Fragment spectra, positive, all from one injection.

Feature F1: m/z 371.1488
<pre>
107.0496  165 "C7H7O+"
129.0699  155 "C10H9+"
137.0597  999 "C8H9O2+"
151.0391  488 "C8H7O3+"
156.0569  190 "C11H8O+•"
159.0807  203 "C11H11O+"
167.0707  366 "C9H11O3+"
187.0757  202 "C12H11O2+ loss of C9H12O4"
217.0859  625 "C13H13O3+ loss of C8H10O3"
234.0672  116 "C16H10O2+•"
235.0759  136 "C16H11O2+ loss of C5H12O4"
241.0855  139 "C15H13O3+ loss of C6H10O3"
247.0970  263 "C14H15O4+ loss of C7H8O2"
249.0914  215 "C17H13O2+ loss of C4H10O4"
252.0782  128 "C16H12O3+•"
261.0910  227 "C18H13O2+ loss of C3H10O4"
263.0697  145
277.0859  178 "C18H13O3+ loss of C3H10O3"
278.0927  144
285.0759  257 "C16H13O5+ loss of C5H10O"
293.1174  159 "C19H17O3+ loss of C2H6O3"
300.0992  320 "C17H16O5+•"
301.1060  147
309.1113  157
321.1119  295 "C20H17O4+ loss of CH6O2"
339.1227  319 "C20H19O5+ loss of CH4O"
353.1383  451 "C21H21O5+ loss of H2O"
371.1491  324 "precursor"
</pre>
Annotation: Composition C21H23O6+; not identified further. Energy setting: 27.5.

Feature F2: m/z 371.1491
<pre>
105.0703  48 "C8H9+"
107.0858  46 "C8H11+"
163.1118  74 "C11H15O+"
191.1070  48 "C12H15O2+ loss of C9H8O4"
203.0528  240
207.0810  40 "C15H11O+ loss of C6H12O5"
222.0677  52
234.0675  48
235.0752  65 "C16H11O2+ loss of C5H12O4"
236.0835  44
249.0912  119 "C17H13O2+ loss of C4H10O4"
250.0974  41
251.0708  36
252.0779  99
264.0772  50
265.0859  170 "C17H13O3+ loss of C4H10O3"
266.0931  96
277.0860  45 "C18H13O3+ loss of C3H10O3"
280.0731  104 "C17H12O4+•"
281.0811  65 "C17H13O4+ loss of C4H10O2"
293.1174  94 "C19H17O3+ loss of C2H6O3"
295.0952  49
296.1046  102 "C18H16O4+•"
311.1271  80
321.1124  62 "C20H17O4+ loss of CH6O2"
339.1227  999 "C20H19O5+ loss of CH4O"
340.1279  123
371.1472  306 "precursor"
</pre>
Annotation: Composition C21H23O6+; not identified further. Energy setting: 27.5.

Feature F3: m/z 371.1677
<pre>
69.0260  42
137.0600  45 "C8H9O2+"
203.0527  999 "C6H12NaO6+ loss of C10H16O2"
204.0559  31
217.0855  27
249.0919  23
339.1232  47
371.1685  385 "precursor"
</pre>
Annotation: C16H28NaO8+; most likely C16H28O8 as [M+Na]+. No structure assigned. Energy setting: 27.5.

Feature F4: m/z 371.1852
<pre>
79.0549  51 "C6H7+"
94.0418  37
95.0497  21
109.0651  25
122.0365  36
155.0702  33
165.0547  999 "C9H9O3+"
166.0580  39
167.0704  29
181.0858  34
217.1224  23
</pre>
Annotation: Composition C22H27O5+; not identified further. Energy setting: 27.5.

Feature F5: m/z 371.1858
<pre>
165.0549  31 "C9H9O3+"
211.0758  28 "C14H11O2+ loss of C8H16O3"
227.0702  219 "C14H11O3+ loss of C8H16O2"
241.0858  62 "C15H13O3+ loss of C7H14O2"
243.0652  35 "C14H11O4+ loss of C8H16O"
255.1013  31 "C16H15O3+ loss of C6H12O2"
257.0806  63 "C15H13O4+ loss of C7H14O"
268.0727  32
269.0807  85 "C16H13O4+ loss of C6H14O"
271.0601  60 "C15H11O5+ loss of C7H16"
271.0961  63 "C16H15O4+ loss of C6H12O"
281.1167  29 "C18H17O3+ loss of C4H10O2"
283.0965  46 "C17H15O4+ loss of C5H12O"
284.1039  57
286.0838  69 "C16H14O5+•"
297.1478  28
299.0910  41 "C17H15O5+ loss of C5H12"
301.1069  200 "C17H17O5+ loss of C5H10"
309.1116  29
313.1431  50 "C19H21O4+ loss of C3H6O"
325.1433  351 "C20H21O4+ loss of C2H6O"
326.1473  30
339.1595  30 "C21H23O4+ loss of CH4O"
340.1668  645 "C21H24O4+•"
341.1374  105
341.1722  68
356.1617  67 "C21H24O5+•"
371.1852  999 "precursor"
</pre>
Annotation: Composition C22H27O5+; not identified further. Energy setting: 27.5.

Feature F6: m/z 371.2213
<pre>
81.0705  24
91.0542  83 "C7H7+"
93.0702  26
94.0418  28
105.0703  67 "C8H9+"
107.0495  35
109.0647  23
117.0701  49 "C9H9+"
119.0857  40 "C9H11+"
121.0652  21
122.0363  65
133.0648  147 "C9H9O+"
137.0598  999 "C8H9O2+"
138.0629  23
145.0649  188 "C10H9O+"
147.0800  35
147.1164  25
151.0754  55 "C9H11O2+"
157.1009  22
175.1118  182 "C12H15O+ loss of C11H16O3"
177.0910  160 "C11H13O2+ loss of C12H18O2"
179.1065  77 "C11H15O2+ loss of C12H16O2"
205.1219  28
207.1381  101 "C13H19O2+ loss of C10H12O2"
215.1433  57 "C15H19O+ loss of C8H12O3"
356.1111  23
369.1149  27
371.2200  117 "precursor"
</pre>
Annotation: Composition C23H31O4+; not identified further. Energy setting: 27.5.

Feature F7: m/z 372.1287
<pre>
107.0496  124 "C7H7O+"
135.0442  219 "C8H7O2+"
137.0599  115 "C8H9O2+"
140.8424  101
163.0388  999 "C9H7O3+"
211.0574  830
340.6594  92
</pre>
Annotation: Composition C16H22NO9+; not identified further. Energy setting: 27.5.

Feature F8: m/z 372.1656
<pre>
61.0293  28
69.0343  59 "C4H5O+"
81.0342  30
85.0291  153 "C4H5O2+"
97.0290  59 "C5H5O2+"
103.0549  30
105.0702  56 "C8H9+"
118.0656  21
119.0734  27
120.0811  53 "C8H10N+"
127.0394  32
129.0702  34
145.0496  24
146.0965  65 "C10H12N+"
164.1072  999 "C10H14NO+"
165.1108  40
210.1126  915 "C11H16NO3+ loss of C6H10O5"
211.1162  45
372.1666  50 "precursor"
</pre>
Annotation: C17H26NO8+; most likely C17H25NO8 as [M+H]+. No structure assigned. Likely class: Carboxylic acids and derivatives. Energy setting: 27.5.
Ranked candidates for C17H25NO8 [M+H]+: O=C(O)C(Cc1ccccc1)NCCOC1OC(CO)C(O)C(O)C1O (in silico) 21% | none of these 79%

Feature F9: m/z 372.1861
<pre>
55.0187  71 "C3H3O+"
57.0343  116 "C3H5O+"
61.0291  75 "C2H5O2+"
69.0342  228 "C4H5O+"
73.0291  123 "C3H5O2+"
81.0343  50 "C5H5O+"
85.0290  999 "C4H5O2+"
91.0396  41 "C3H7O3+"
97.0288  324 "C5H5O2+"
99.0445  37
103.0393  53 "C4H7O3+"
109.0288  66 "C6H5O2+"
115.0392  112 "C5H7O3+"
127.0389  201 "C6H7O3+"
133.0495  157 "C5H9O4+"
145.0495  475 "C6H9O4+"
163.0602  287 "C6H11O5+"
164.1074  106 "C10H14NO+"
185.0298  91 "C4H9O8+ loss of C10H21NO2"
186.0313  218 "C11H6O3+•"
187.0279  61
204.0422  45
210.0315  35
210.1123  114 "C11H16NO3+ loss of C3H14O7"
228.0424  37
264.0424  39
312.0628  188
313.0577  70
</pre>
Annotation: C14H30NO10+; most likely C14H26O10 as [M+NH4]+. No structure assigned. Energy setting: 27.5.
Ranked candidates for C14H26O10 [M+NH4]+: CCCOC1OC(COC2OCC(O)C(O)C2O)C(O)C(O)C1O 24% | CC(C)OC1OC(COC2OCC(O)C(O)C2O)C(O)C(O)C1O 4% | none of these 72%

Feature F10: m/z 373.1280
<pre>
181.0647  86 "C13H9O+ loss of C7H12O6"
198.0678  83
209.0599  65 "C14H9O2+ loss of C6H12O5"
211.0753  180 "C14H11O2+ loss of C6H10O5"
222.0677  99
225.0544  77 "C14H9O3+ loss of C6H12O4"
226.0625  70
237.0544  137 "C15H9O3+ loss of C5H12O4"
239.0702  172 "C15H11O3+ loss of C5H10O4"
241.0857  80 "C15H13O3+ loss of C5H8O4"
250.0625  93
255.0651  81 "C15H11O4+ loss of C5H10O3"
265.0863  176 "C17H13O3+ loss of C3H8O4"
267.0652  172 "C16H11O4+ loss of C4H10O3"
269.0807  147 "C16H13O4+ loss of C4H8O3"
293.0804  172 "C18H13O4+ loss of C2H8O3"
297.0758  125 "C17H13O5+ loss of C3H8O2"
311.0911  999 "C18H15O5+ loss of C2H6O2"
312.0938  82
312.3263  75
323.0906  83
325.0718  83 "C18H13O6+ loss of C2H8O"
341.1013  222
343.0803  118
343.1180  139 "C19H19O6+ loss of CH2O"
355.1175  205 "C20H19O6+ loss of H2O"
358.1048  691 "C19H18O7+•"
359.1094  67
</pre>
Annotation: Best ion formula, uncertain: C20H21O7+. Energy setting: 27.5.

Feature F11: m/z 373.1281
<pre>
181.0646  129 "C13H9O+ loss of C7H12O6"
197.0599  178 "C13H9O2+ loss of C7H12O5"
211.0753  402 "C14H11O2+ loss of C6H10O5"
225.0552  150 "C14H9O3+ loss of C6H12O4"
226.0627  126 "C14H10O3+•"
227.0701  151 "C14H11O3+ loss of C6H10O4"
239.0701  337 "C15H11O3+ loss of C5H10O4"
255.0653  165 "C15H11O4+ loss of C5H10O3"
265.0861  168 "C17H13O3+ loss of C3H8O4"
267.0650  382 "C16H11O4+ loss of C4H10O3"
268.0726  144 "C16H12O4+•"
269.0805  242 "C16H13O4+ loss of C4H8O3"
271.0602  202 "C15H11O5+ loss of C5H10O2"
283.0968  146 "C17H15O4+ loss of C3H6O3"
285.0757  390 "C16H13O5+ loss of C4H8O2"
286.0823  218
297.0755  351 "C17H13O5+ loss of C3H8O2"
298.0817  136
299.0916  218 "C17H15O5+ loss of C3H6O2"
311.0912  999 "C18H15O5+ loss of C2H6O2"
313.1071  163 "C18H17O5+ loss of C2H4O2"
314.0780  153 "C17H14O6+•"
317.1022  188 "C17H17O6+ loss of C3H4O"
329.1012  207
341.1027  175 "C19H17O6+ loss of CH4O"
343.0805  158
343.1182  191 "C19H19O6+ loss of CH2O"
358.1045  653 "C19H18O7+•"
</pre>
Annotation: Best ion formula, uncertain: C20H21O7+. Energy setting: 27.5.

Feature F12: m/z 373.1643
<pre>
85.0290  78 "C4H5O2+"
147.0441  40 "C9H7O2+"
147.0805  37 "C10H11O+"
175.0390  105 "C10H7O3+ loss of C11H18O3"
215.0699  40 "C13H11O3+ loss of C8H14O3"
217.0859  41 "C13H13O3+ loss of C8H12O3"
219.0651  830 "C12H11O4+ loss of C9H14O2"
220.0691  36
229.0858  66 "C14H13O3+ loss of C7H12O3"
231.0651  242 "C13H11O4+ loss of C8H14O2"
234.0880  36
246.0887  416 "C14H14O4+•"
247.0951  51
253.1224  36 "C17H17O2+ loss of C4H8O4"
255.1014  29
257.0807  55 "C15H13O4+ loss of C6H12O2"
259.1328  117 "C16H19O3+ loss of C5H6O3"
261.1122  278 "C15H17O4+ loss of C6H8O2"
285.1475  43
287.0912  31
287.1276  39 "C17H19O4+ loss of C4H6O2"
295.1325  35 "C19H19O3+ loss of C2H6O3"
313.1429  107
323.1272  37
341.1384  56 "C20H21O5+ loss of CH4O"
345.1696  316 "C20H25O5+ loss of CO"
355.1546  37 "C21H23O5+ loss of H2O"
373.1645  999 "precursor"
</pre>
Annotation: Best ion formula, uncertain: C21H25O6+. Energy setting: 27.5.

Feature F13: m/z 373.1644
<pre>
67.0550  163 "C5H7+"
79.0549  172 "C6H7+"
81.0705  204 "C6H9+"
91.0548  219 "C7H7+"
95.0497  381 "C6H7O+"
105.0705  398 "C8H9+"
109.0650  184 "C7H9O+"
117.0699  128 "C9H9+"
119.0857  146 "C9H11+"
131.0856  225 "C10H11+"
137.0597  194 "C8H9O2+"
141.0699  131 "C11H9+"
143.0858  345 "C11H11+"
145.0651  175 "C10H9O+"
147.0800  141 "C10H11O+"
155.0854  141 "C12H11+"
159.0808  396 "C11H11O+"
169.1013  154 "C13H13+"
171.0802  157 "C12H11O+"
181.1012  167 "C14H13+ loss of C7H12O6"
185.0958  170 "C13H13O+ loss of C8H12O5"
195.1175  134 "C15H15+ loss of C6H10O6"
237.1273  138 "C17H17O+ loss of C4H8O5"
255.1367  272
301.1433  405 "C18H21O4+ loss of C3H4O2"
313.1431  128 "C19H21O4+ loss of C2H4O2"
331.1538  999 "C19H23O5+ loss of C2H2O"
355.1539  136 "C21H23O5+ loss of H2O"
</pre>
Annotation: Composition C21H25O6+; not identified further. Energy setting: 27.5.

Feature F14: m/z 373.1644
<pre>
79.0548  32 "C6H7+"
91.0547  32 "C7H7+"
93.0705  23 "C7H9+"
107.0496  161 "C7H7O+"
121.0649  41 "C8H9O+"
135.0440  119 "C8H7O2+"
138.0311  78
145.1013  20 "C11H13+"
152.0467  100 "C8H8O3+•"
153.0546  512 "C8H9O3+"
158.0727  36
167.0704  999 "C9H11O3+"
168.0732  36
173.0964  76 "C12H13O+"
181.0859  71 "C10H13O3+ loss of C11H12O3"
201.0911  319 "C13H13O2+ loss of C8H12O4"
202.0949  21
205.0859  21
233.1169  188 "C14H17O3+ loss of C7H8O3"
373.1652  96 "precursor"
</pre>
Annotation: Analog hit: Fragransin B2 | COc1cc(C2OC(c3cc(OC)c(O)c(OC)c3)C(C)C2C)cc(OC)c1O | [M+H-H2O]+ | delta -14.0157 | -CH2. (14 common, 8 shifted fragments) That gives C21H25O6+. Treat the relationship as a lead only. Energy setting: 27.5.

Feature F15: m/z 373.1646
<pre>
79.0551  50 "C6H7+"
91.0547  89 "C7H7+"
93.0706  46 "C7H9+"
105.0704  117 "C8H9+"
106.0418  48
107.0496  48 "C7H7O+"
121.0650  169 "C8H9O+"
130.0777  64
131.0858  48 "C10H11+"
134.0364  59
143.0859  66 "C11H11+"
145.1013  85 "C11H13+"
152.0470  75
153.0547  474 "C8H9O3+"
157.1006  44
158.0725  139 "C11H10O+•"
166.0626  159 "C9H10O3+•"
167.0704  999 "C9H11O3+"
169.1017  45
173.0963  267 "C12H13O+"
181.0860  949 "C10H13O3+ loss of C11H12O3"
182.0896  50
187.0752  72 "C12H11O2+ loss of C9H14O4"
195.1016  150 "C11H15O3+ loss of C10H10O3"
201.0910  657 "C13H13O2+ loss of C8H12O4"
219.0683  87
219.1015  539 "C13H15O3+ loss of C8H10O3"
373.1649  118 "precursor"
</pre>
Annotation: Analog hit: Fragransin B2 | COc1cc(C2OC(c3cc(OC)c(O)c(OC)c3)C(C)C2C)cc(OC)c1O | [M+H-H2O]+ | delta -14.0157 | -CH2. (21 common, 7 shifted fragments) That gives C21H25O6+. The link is tentative. Energy setting: 27.5.

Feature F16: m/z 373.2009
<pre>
81.0705  23
91.0547  32
93.0704  32
95.0857  25
105.0702  24
107.0492  34
119.0856  23
147.0804  27
151.0754  438 "C9H11O2+"
159.0807  28
162.0684  45
167.0705  100 "C9H11O3+"
173.0961  123 "C12H13O+"
175.0754  62 "C11H11O2+ loss of C11H18O3"
176.0830  40
177.0910  112 "C11H13O2+ loss of C11H16O3"
188.1196  133 "C13H16O+•"
189.0914  49 "C12H13O2+ loss of C10H16O3"
190.0988  115 "C12H14O2+•"
191.1057  24
204.1146  56
205.1222  44 "C13H17O2+ loss of C9H12O3"
219.1379  999 "C14H19O2+ loss of C8H10O3"
220.1413  61
309.1114  24
337.1790  22
341.1377  29
358.1402  31
</pre>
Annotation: Composition C22H29O5+; not identified further. Energy setting: 27.5.

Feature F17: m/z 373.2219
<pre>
55.0551  200 "C4H7+"
67.0551  324 "C5H7+"
69.0343  145 "C4H5O+"
69.0707  117 "C5H9+"
79.0551  90 "C6H7+"
81.0706  296 "C6H9+"
83.0498  579 "C5H7O+"
85.0290  338 "C4H5O2+"
91.0547  124 "C7H7+"
93.0703  117 "C7H9+"
95.0497  186 "C6H7O+"
95.0860  310 "C7H11+"
105.0703  110 "C8H9+"
107.0860  152 "C8H11+"
109.0655  103 "C7H9O+"
109.1014  427 "C8H13+"
119.0857  165 "C9H11+"
127.0391  103 "C6H7O3+"
133.1011  117 "C10H13+"
135.1167  138 "C10H15+"
137.0598  393 "C8H9O2+"
137.0961  999 "C9H13O+"
155.1068  227 "C9H15O2+"
175.1483  186 "C13H19+ loss of C6H14O7"
177.0542  117 "C10H9O3+ loss of C9H24O4"
193.1588  551 "C13H21O+ loss of C6H12O6"
201.0545  221 "C12H9O3+ loss of C7H24O4"
211.1308  103
</pre>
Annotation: C19H33O7+; most likely C19H32O7 as [M+H]+. No structure assigned. Likely class: Fatty Acyls. Energy setting: 27.5.

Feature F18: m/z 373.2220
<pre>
67.0551  195 "C5H7+"
69.0344  182 "C4H5O+"
69.0706  188 "C5H9+"
79.0550  205 "C6H7+"
81.0706  361 "C6H9+"
85.0291  617 "C4H5O2+"
93.0706  290 "C7H9+"
95.0496  208 "C6H7O+"
95.0860  491 "C7H11+"
105.0703  262 "C8H9+"
107.0859  331 "C8H11+"
109.0653  216 "C7H9O+"
109.1015  513 "C8H13+"
119.0860  430 "C9H11+"
121.1014  171 "C9H13+"
123.0807  178 "C8H11O+"
123.1171  232 "C9H15+"
133.1012  320 "C10H13+"
135.1173  329 "C10H15+"
137.0596  305 "C8H9O2+"
137.0962  321 "C9H13O+"
145.0500  183 "C6H9O4+"
151.0393  227 "C8H7O3+"
175.1478  468 "C13H19+ loss of C6H14O7"
193.1593  308 "C13H21O+ loss of C6H12O6"
211.1691  999 "C13H23O2+ loss of C6H10O5"
313.1098  224
341.1371  334
</pre>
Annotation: C19H33O7+; most likely C19H32O7 as [M+H]+. No structure assigned. Likely class: Fatty Acyls. Energy setting: 27.5.

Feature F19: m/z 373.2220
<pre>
55.0551  35
67.0549  30
69.0343  34 "C4H5O+"
69.0706  40
79.0549  27 "C6H7+"
81.0706  129 "C6H9+"
85.0290  137 "C4H5O2+"
91.0547  52 "C7H7+"
93.0706  81 "C7H9+"
95.0861  164 "C7H11+"
99.0808  46 "C6H11O+"
105.0702  166 "C8H9+"
107.0858  100 "C8H11+"
109.1014  41 "C8H13+"
113.0962  26 "C7H13O+"
119.0858  504 "C9H11+"
133.1013  619 "C10H13+"
135.1169  133 "C10H15+"
137.0594  28
145.0494  28 "C6H9O4+"
147.1165  28 "C11H15+"
149.0232  31
151.0393  74
175.1483  999 "C13H19+ loss of C6H14O7"
176.1511  54
177.0551  43
193.1585  106 "C13H21O+ loss of C6H12O6"
211.1696  40 "C13H23O2+ loss of C6H10O5"
</pre>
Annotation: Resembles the [M+H]+ spectrum of Linarionoside B (CC1=C(CCC(C)OC2OC(CO)C(O)C(O)C2O)C(C)(C)CC(O)C1, m/z 375.2377); the precursor differs by -H2. 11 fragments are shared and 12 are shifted. Ion C19H33O7+, neutral C19H32O7. Treat the relationship as a lead only. Energy setting: 27.5.

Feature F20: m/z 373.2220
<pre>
55.0551  46
69.0343  43 "C4H5O+"
69.0708  35
70.8896  24
70.8929  36
79.0549  27 "C6H7+"
81.0704  118 "C6H9+"
85.0292  108 "C4H5O2+"
91.0548  62 "C7H7+"
93.0705  66 "C7H9+"
95.0860  201 "C7H11+"
97.0290  29 "C5H5O2+"
99.0811  42 "C6H11O+"
105.0704  197 "C8H9+"
107.0859  148 "C8H11+"
119.0858  567 "C9H11+"
123.1168  28 "C9H15+"
127.0392  28 "C6H7O3+"
133.1013  723 "C10H13+"
135.1169  134 "C10H15+"
137.0594  104
147.1173  30 "C11H15+"
151.0392  66
158.0612  23
175.1483  999 "C13H19+ loss of C6H14O7"
176.1520  61
193.1583  94 "C13H21O+ loss of C6H12O6"
211.1696  58 "C13H23O2+ loss of C6H10O5"
</pre>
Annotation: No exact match. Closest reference: Linarionoside B, CC1=C(CCC(C)OC2OC(CO)C(O)C(O)C2O)C(C)(C)CC(O)C1 ([M+H]+ 375.2377), shifted by -2.0157 (-H2). 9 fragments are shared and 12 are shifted. Ion C19H33O7+, neutral C19H32O7. The formula is firmer than the structure. Energy setting: 27.5.

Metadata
Study organism: Schisandra chinensis
Instrument: Q Exactive
Data set: Reference metabolome of Schisandra chinensis, several tissues, redundant spectra removed
